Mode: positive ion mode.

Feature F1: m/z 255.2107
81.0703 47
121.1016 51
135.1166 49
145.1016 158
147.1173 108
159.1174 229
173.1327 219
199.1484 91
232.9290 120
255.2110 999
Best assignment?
The ion is C19H27+. Retention time: 174 s.
Chance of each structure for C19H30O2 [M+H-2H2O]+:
CC12C=CCC1C1C(O)CC3CC(O)CCC3(C)C1CC2 (0.08)
CC12C=CC3C(CCC4CC(O)CCC43C)C1CCC2O (0.05)
Cetadiol, CC12CCC3C(CC=C4CC(O)CCC43C)C1CC(O)C2 (0.03)
other (0.84)
Peak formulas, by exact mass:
255.2110 precursor
199.1484 C15H19+ loss of C4H8
173.1327 C13H17+ loss of C6H10
159.1174 C12H15+ loss of C7H12
147.1173 C11H15+
145.1016 C11H13+
135.1166 C10H15+
121.1016 C9H13+
81.0703 C6H9+

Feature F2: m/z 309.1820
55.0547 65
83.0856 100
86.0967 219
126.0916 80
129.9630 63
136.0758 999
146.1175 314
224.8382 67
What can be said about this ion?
Ion C16H25N2O4+, likely [M+H]+ of C16H24N2O4; structure open. Likely class: Carboxylic acids and derivatives. Retention time: 173 s.
Chance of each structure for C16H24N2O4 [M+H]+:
COC(=O)C(CC(C)C)NC(=O)C(N)Cc1ccc(O)cc1 (in silico) (0.21)
other (0.79)
Peak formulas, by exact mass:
146.1175 C7H16NO2+
136.0758 C8H10NO+
126.0916 C7H12NO+
86.0967 C5H12N+
83.0856 C6H11+
55.0547 C4H7+

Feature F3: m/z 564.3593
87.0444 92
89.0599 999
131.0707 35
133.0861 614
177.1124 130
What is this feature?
dodecaethylene glycol, C24H50O13, [M+NH4]+, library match (level 2). SMILES OCCOCCOCCOCCOCCOCCOCCOCCOCCOCCOCCOCCO. Class: Organic oxygen compounds > Organooxygen compounds. Retention time: 177 s.
Peak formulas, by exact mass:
177.1124 C8H17O4+
133.0861 C6H13O3+
131.0707 C6H11O3+
89.0599 C4H9O2+
87.0444 C4H7O2+

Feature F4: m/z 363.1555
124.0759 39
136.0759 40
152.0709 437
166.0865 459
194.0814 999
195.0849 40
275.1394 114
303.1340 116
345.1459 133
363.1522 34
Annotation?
Best ion formula, uncertain: C18H23N2O6+. Retention time: 175 s.
Peak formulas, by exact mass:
363.1522 precursor
345.1459 C18H21N2O5+ loss of H2O
303.1340 C16H19N2O4+ loss of C2H4O2
275.1394 C15H19N2O3+ loss of C3H4O3
194.0814 C10H12NO3+
166.0865 C9H12NO2+
152.0709 C8H10NO2+
136.0759 C8H10NO+

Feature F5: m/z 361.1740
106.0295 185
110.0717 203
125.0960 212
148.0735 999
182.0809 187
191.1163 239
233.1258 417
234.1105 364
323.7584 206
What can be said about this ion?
Not annotated. Retention time: 176 s.

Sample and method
Organism: Rattus norvegicus
Instrument: Q Exactive
Preparation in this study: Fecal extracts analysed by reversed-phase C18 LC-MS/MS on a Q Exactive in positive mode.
Setting: normal light-dark cycle
Treatment: prebiotic diet
Material: feces
Study: ONR Primary - Rat - fecal
